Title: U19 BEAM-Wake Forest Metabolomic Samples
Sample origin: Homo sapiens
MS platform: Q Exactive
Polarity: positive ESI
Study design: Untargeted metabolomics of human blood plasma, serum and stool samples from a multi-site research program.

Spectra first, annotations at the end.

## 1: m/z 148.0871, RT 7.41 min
Top (>60%):
67.029 [C3H3N2+]
Mid (5-25%):
148.087 [precursor], 107.060 [C6H7N2+], 108.068 [C6H8N2+•], 66.034 [C4H4N+]
Low (<5%):
109.076 [C6H9N2+], 108.056, 122.071
## 2: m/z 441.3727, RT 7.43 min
Top (>60%):
441.373 [precursor]
Mid (5-25%):
95.085 [C7H11+], 109.101 [C8H13+], 81.070 [C6H9+], 69.070 [C5H9+], 121.101 [C9H13+], 97.101 [C7H13+], 123.117 [C9H15+], 165.091 [C10H13O2+], 107.086 [C8H11+], 233.190 [C16H25O+], 133.101 [C10H13+], 83.086 [C6H11+], 189.164 [C14H21+], 147.117 [C11H15+], 423.361, 135.117 [C10H15+], 235.169 [C15H23O2+]
Low (<5%):
149.096 [C10H13O+], 105.070 [C8H9+], 161.132 [C12H17+], 82.946, 433.328, 137.097 [C9H13O+], 165.796, 159.117 [C12H15+], 203.180 [C15H23+], 57.070 [C4H9+]
## 3: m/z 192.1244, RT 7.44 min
Top (>60%):
192.125 [precursor], 149.082 [C7H9N4+], 151.098 [C7H11N4+], 150.103 [C8H12N3+], 110.071 [C5H8N3+]
High (25-60%):
109.076 [C6H9N2+], 112.087 [C5H10N3+], 111.092 [C6H11N2+], 175.098 [C9H11N4+], 136.087 [C7H10N3+], 124.087 [C6H10N3+], 68.050 [C4H6N+], 83.061 [C4H7N2+], 122.071 [C6H8N3+], 108.056 [C5H6N3+]
Mid (5-25%):
134.071 [C7H8N3+], 97.076 [C5H9N2+], 95.060 [C5H7N2+], 111.079, 119.049, 177.114, 138.103 [C7H12N3+], 70.065 [C4H8N+], 59.061 [C2H7N2+], 125.083 [C5H9N4+], 150.086, 56.050 [C3H6N+], 148.087 [C8H10N3+]
## 4: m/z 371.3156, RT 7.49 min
Top (>60%):
129.055 [C6H9O3+], 111.044 [C6H7O2+], 147.065 [C6H11O4+]
High (25-60%):
101.060 [C5H9O2+], 71.086 [C5H11+]
Mid (5-25%):
57.070 [C4H9+ from *CCCC], 83.049 [C5H7O+], 130.058, 55.055 [C4H7+], 112.048
Low (<5%):
148.069, 89.060, 133.086
## 5: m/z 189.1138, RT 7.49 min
Top (>60%):
149.082 [C7H9N4+], 148.087 [C8H10N3+], 67.029 [C3H3N2+], 107.060 [C6H7N2+]
High (25-60%):
189.114 [precursor]
Mid (5-25%):
66.034 [C4H4N+], 80.050 [C5H6N+], 124.087 [C6H10N3+], 108.056 [C5H6N3+], 147.067 [C7H7N4+], 106.053, 173.082 [C9H9N4+], 122.071 [C6H8N3+], 147.079
Low (<5%):
149.024, 150.091, 148.996, 167.006, 108.068, 108.064, 81.045, 132.056, 141.054, 85.040, 56.050, 110.071, 161.082, 120.056
## 6: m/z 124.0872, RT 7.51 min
Top (>60%):
124.087 [precursor]
High (25-60%):
83.060 [C4H7N2+]
Mid (5-25%):
82.053, 81.045 [C4H5N2+]
Low (<5%):
107.060 [C6H7N2+], 54.034 [C3H4N+], 56.050 [C3H6N+], 84.044, 68.050 [C4H6N+], 96.068, 97.076 [C5H9N2+], 95.060 [C5H7N2+], 84.064, 85.076, 59.061, 66.034, 109.076, 80.050
## 7: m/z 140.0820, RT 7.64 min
Top (>60%):
98.071 [C4H8N3+]
High (25-60%):
122.071 [C6H8N3+], 140.082 [precursor]
Mid (5-25%):
95.060 [C5H7N2+], 99.055 [C4H7N2O+], 58.029 [C2H4NO+], 100.051 [C3H6N3O+], 97.076 [C5H9N2+], 71.061 [C3H7N2+], 56.050 [C3H6N+], 123.092, 108.068, 81.045 [C4H5N2+], 99.075, 99.092, 82.065 [C5H8N+]
Low (<5%):
70.065 [C4H8N+], 58.066 [C3H8N+], 57.045, 123.075, 83.061, 111.092, 112.087, 98.096, 84.081, 68.050, 59.061, 96.081
## 8: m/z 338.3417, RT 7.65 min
Top (>60%):
338.342 [precursor], 97.101 [C7H13+], 83.086 [C6H11+], 69.070 [C5H9+], 57.070 [C4H9+]
High (25-60%):
321.315 [C22H41O+], 95.086 [C7H11+], 81.070 [C6H9+], 109.101 [C8H13+], 135.117 [C10H15+], 111.117 [C8H15+], 303.305 [C22H39+], 121.101 [C9H13+], 71.086 [C5H11+], 107.086 [C8H11+], 55.055 [C4H7+]
Mid (5-25%):
149.133 [C11H17+], 114.091 [C6H12NO+], 100.076 [C5H10NO+], 97.065 [C6H9O+], 67.055 [C5H7+], 111.081 [C7H11O+], 85.101 [C6H13+], 128.107 [C7H14NO+], 93.070 [C7H9+], 123.117 [C9H15+], 163.148 [C12H19+], 125.133 [C9H17+]
## 9: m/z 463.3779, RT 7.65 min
Top (>60%):
139.076 [C8H11O2+], 127.076 [C7H11O2+]
High (25-60%):
57.070 [C4H9+], 71.086 [C5H11+], 69.070 [C5H9+]
Mid (5-25%):
445.367 [C29H49O3+], 177.091 [C11H13O2+], 347.331 [C24H43O+], 95.086 [C7H11+], 85.101 [C6H13+], 83.086 [C6H11+], 463.378 [precursor], 97.101 [C7H13+], 81.070 [C6H9+], 109.065 [C7H9O+], 111.117 [C8H15+], 123.081 [C8H11O+], 109.101 [C8H13+], 125.060 [C7H9O2+], 319.299, 348.334, 123.117 [C9H15+], 55.055 [C4H7+], 161.041, 345.716, 418.376, 135.117 [C10H15+], 67.055 [C5H7+]
## 10: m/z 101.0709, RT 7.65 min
Top (>60%):
59.061 [C2H7N2+]
High (25-60%):
60.045 [C2H6NO+]
Mid (5-25%):
58.066 [C3H8N+], 56.050 [C3H6N+], 84.081, 101.071 [precursor]
Low (<5%):
72.081, 83.060 [C4H7N2+], 55.055, 83.069, 72.068, 58.029, 84.044
## 11: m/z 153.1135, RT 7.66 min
Top (>60%):
112.087 [C5H10N3+], 153.114 [precursor]
High (25-60%):
111.079, 111.092 [C6H11N2+], 110.071 [C5H8N3+], 136.087 [C7H10N3+], 95.060 [C5H7N2+], 70.065 [C4H8N+]
Mid (5-25%):
109.076 [C6H9N2+], 85.076 [C4H9N2+], 97.076 [C5H9N2+], 71.061 [C3H7N2+], 68.050 [C4H6N+], 83.060 [C4H7N2+], 122.071 [C6H8N3+], 59.061 [C2H7N2+], 56.050 [C3H6N+], 127.050, 114.103 [C5H12N3+], 72.081 [C4H10N+], 69.045 [C3H5N2+], 113.090, 138.103, 137.108
Low (<5%):
94.065 [C6H8N+], 124.087 [C6H10N3+], 58.066 [C3H8N+], 85.040
## 12: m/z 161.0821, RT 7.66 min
Top (>60%):
121.064 [C6H7N3+•], 120.056 [C6H6N3+], 161.082 [precursor]
High (25-60%):
122.071 [C6H8N3+], 93.045 [C5H5N2+]
Mid (5-25%):
82.053, 80.037 [C4H4N2+•], 123.079, 81.045 [C4H5N2+], 136.087, 54.034 [C3H4N+], 79.029 [C4H3N2+], 138.067, 134.071 [C7H8N3+], 68.050 [C4H6N+], 95.060 [C5H7N2+], 133.064, 119.061 [C7H7N2+], 97.076
Low (<5%):
96.044, 67.029 [C3H3N2+], 119.048, 140.082, 159.066, 107.060 [C6H7N2+], 111.055, 139.074, 108.056

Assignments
1 (148.0871): Ion formula C8H10N3+; adduct and structure open. (p = 1.00)
2 (441.3727): Ion formula C30H49O2+; adduct and structure open. Likely class: Prenol lipids. (p = 1.00)
3 (192.1244): Tentative composition C9H14N5+. (p = 0.88)
4 (371.3156): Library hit: Di(2-ethylhexyl) adipate; C22H42O4; [M+H]+; CCCCC(CC)COC(=O)CCCCC(=O)OCC(CC)CCCC. Compound class: Lipids and lipid-like molecules / Fatty Acyls.
5 (189.1138): Ion formula C10H13N4+; adduct and structure open.
6 (124.0872): Ion formula C6H10N3+; adduct and structure open.
7 (140.0820): Likely formula C6H9N3O ([M+H]+, ion C6H10N3O+). Likely class: Organonitrogen compounds. (p = 0.95)
8 (338.3417): FA 22:1 amide, C22H43NO, [M+H]+ (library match). Compound class: fatty acid amide.
9 (463.3779): Ion formula C29H51O4+; adduct and structure open. (p = 0.98)
10 (101.0709): Likely formula C4H8N2O ([M+H]+, ion C4H9N2O+). (p = 0.81)
11 (153.1135): Ion formula C7H13N4+; adduct and structure open.
12 (161.0821): Ion formula C8H9N4+; adduct and structure open.
